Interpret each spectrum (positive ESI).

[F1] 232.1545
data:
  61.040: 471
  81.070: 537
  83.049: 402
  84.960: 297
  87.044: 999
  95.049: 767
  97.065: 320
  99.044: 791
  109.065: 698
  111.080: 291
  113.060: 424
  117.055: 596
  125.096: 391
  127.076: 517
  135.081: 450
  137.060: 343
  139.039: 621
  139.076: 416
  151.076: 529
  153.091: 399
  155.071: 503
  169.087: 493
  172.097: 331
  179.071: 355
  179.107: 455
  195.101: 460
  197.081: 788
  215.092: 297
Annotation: Fragments: 117.055 C5H9O3+, 109.065 C7H9O+, 99.044 C5H7O2+, 95.049 C6H7O+, 87.044 C4H7O2+, 81.070 C6H9+. The ion is C11H22NO4+. Eluted at 1.2 min.

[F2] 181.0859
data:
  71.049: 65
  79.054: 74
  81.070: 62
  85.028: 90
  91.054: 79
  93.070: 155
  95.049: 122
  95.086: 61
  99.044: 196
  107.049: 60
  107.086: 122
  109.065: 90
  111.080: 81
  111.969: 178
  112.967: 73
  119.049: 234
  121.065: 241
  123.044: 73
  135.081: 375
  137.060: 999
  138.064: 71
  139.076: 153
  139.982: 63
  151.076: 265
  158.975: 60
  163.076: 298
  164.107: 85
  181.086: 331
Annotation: Main product ions: 137.060 C8H9O2+, 135.081 C9H11O+. The ion is C10H13O3+. Eluted at 0.6 min.

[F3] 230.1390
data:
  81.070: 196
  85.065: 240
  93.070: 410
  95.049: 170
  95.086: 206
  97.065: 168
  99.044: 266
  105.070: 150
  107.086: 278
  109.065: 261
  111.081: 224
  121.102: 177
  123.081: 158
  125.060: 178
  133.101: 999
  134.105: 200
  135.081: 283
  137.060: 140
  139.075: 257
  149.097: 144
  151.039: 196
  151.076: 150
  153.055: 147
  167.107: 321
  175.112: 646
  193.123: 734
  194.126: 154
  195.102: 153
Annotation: Likely formula C11H16O4 ([M+NH4]+, ion C11H20NO4+). Eluted at 1.0 min.

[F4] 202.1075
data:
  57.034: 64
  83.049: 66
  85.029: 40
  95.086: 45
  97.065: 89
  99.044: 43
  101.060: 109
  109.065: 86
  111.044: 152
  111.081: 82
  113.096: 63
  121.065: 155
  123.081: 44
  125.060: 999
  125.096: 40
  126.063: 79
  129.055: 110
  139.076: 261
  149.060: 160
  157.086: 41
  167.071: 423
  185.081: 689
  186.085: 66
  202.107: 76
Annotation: The ion is C9H16NO4+. Eluted at 0.8 min.

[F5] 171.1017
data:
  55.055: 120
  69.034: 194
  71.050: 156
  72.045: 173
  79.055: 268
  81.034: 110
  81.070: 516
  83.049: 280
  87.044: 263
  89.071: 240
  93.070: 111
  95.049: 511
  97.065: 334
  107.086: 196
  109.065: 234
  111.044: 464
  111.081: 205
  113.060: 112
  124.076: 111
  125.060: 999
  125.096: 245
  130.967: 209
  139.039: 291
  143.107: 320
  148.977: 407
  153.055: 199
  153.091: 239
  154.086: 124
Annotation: Likely formula C9H14O3 ([M+H]+, ion C9H15O3+). Eluted at 0.5 min.

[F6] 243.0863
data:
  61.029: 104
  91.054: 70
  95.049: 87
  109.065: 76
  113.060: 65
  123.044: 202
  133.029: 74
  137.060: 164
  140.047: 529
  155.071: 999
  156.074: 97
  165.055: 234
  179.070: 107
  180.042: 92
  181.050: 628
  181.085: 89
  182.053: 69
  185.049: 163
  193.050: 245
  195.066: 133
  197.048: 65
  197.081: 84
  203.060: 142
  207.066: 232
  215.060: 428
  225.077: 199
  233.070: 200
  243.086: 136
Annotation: Main product ions: 207.066 C11H11O4+, 193.050 C10H9O4+, 181.050 C9H9O4+, 165.055 C9H9O3+, 155.071 C8H11O3+, 123.044 C7H7O2+. Likely formula C11H14O6 ([M+H]+, ion C11H15O6+). Eluted at 1.0 min.
Candidates for C11H14O6 [M+H]+, with the chance of each: 2,3-dihydroxy-1-(4-hydroxy-3,5-dimethoxyphenyl)propan-1-one, COc1cc(C(=O)C(O)CO)cc(OC)c1O: 48% | methyl 2-hydroxy-2-(4-hydroxy-3,5-dimethoxyphenyl)acetate, COC(=O)C(O)c1cc(OC)c(O)c(OC)c1: 4% | none of these: 48%

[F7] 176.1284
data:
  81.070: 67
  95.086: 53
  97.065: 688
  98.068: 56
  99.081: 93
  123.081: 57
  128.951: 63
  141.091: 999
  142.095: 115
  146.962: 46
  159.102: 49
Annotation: Peaks explained: 141.091 C8H13O2+, 99.081 C6H11O+, 97.065 C6H9O+. Likely formula C8H14O3 ([M+NH4]+, ion C8H18NO3+). Eluted at 1.0 min.
Candidates for C8H14O3 [M+NH4]+, with the chance of each: 5-ethyl-5-[(1R)-1-hydroxyethyl]oxolan-2-one, CCC1(C(C)O)CCC(=O)O1: 5% | 4-ethyl-5-oxohexanoic acid, CCC(CCC(=O)O)C(C)=O: 5% | 6-(1-hydroxyethyl)-5-methyloxan-2-one, CC(O)C1OC(=O)CCC1C: 4% | none of these: 86%

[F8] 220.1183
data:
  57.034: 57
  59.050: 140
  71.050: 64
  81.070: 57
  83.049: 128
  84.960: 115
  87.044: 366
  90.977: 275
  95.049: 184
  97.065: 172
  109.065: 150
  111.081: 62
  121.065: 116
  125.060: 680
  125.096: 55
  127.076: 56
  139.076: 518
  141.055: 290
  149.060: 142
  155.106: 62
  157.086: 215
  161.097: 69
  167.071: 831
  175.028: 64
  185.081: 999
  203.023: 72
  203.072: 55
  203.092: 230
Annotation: Fragments: 185.081 C9H13O4+, 167.071 C9H11O3+, 139.076 C8H11O2+, 125.060 C7H9O2+. Likely formula C9H14O5 ([M+NH4]+, ion C9H18NO5+). Eluted at 0.8 min.

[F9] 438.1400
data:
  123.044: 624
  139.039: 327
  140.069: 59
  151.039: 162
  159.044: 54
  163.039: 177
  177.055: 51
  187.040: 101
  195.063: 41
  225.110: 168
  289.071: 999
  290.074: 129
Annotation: Fragment formulas: 289.071 C15H13O6+, 163.039 C9H7O3+, 139.039 C7H7O3+, 123.044 C7H7O2+. Likely formula C20H20O10 ([M+NH4]+, ion C20H24NO10+). Eluted at 1.2 min.

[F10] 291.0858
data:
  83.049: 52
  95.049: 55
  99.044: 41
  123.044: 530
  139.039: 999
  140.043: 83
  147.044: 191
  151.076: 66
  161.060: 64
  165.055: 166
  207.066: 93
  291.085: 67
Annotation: Fragment formulas: 147.044 C9H7O2+, 139.039 C7H7O3+, 123.044 C7H7O2+. [M+H]+ of epicatechin (C15H14O6); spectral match. Oc1cc(O)c2c(c1)OC(c1ccc(O)c(O)c1)C(O)C2 The isomer 3`,4,4`,5,7-Pentahydroxyflavan (Oc1cc(O)c2c(c1)OC(c1ccc(O)c(O)c1)CC2O) fits about as well. Eluted at 1.2 min.

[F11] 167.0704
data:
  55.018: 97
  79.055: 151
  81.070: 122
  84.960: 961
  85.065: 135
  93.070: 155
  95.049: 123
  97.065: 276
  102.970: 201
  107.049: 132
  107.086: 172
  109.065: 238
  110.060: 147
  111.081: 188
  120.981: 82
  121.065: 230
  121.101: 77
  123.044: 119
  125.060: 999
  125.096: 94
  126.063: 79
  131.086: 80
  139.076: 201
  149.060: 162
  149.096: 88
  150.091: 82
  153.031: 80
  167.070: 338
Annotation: The ion is C9H11O3+. Eluted at 0.8 min.

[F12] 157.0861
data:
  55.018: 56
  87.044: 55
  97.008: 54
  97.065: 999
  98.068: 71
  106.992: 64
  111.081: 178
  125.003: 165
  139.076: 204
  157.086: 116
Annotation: The ion is C8H13O3+. Eluted at 0.7 min.

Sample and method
Source: Homo sapiens
MS platform: Q Exactive
Material: arm skin swab
Method: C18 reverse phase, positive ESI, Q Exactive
Extract: ethanol-water (9:1)
Time: day 1
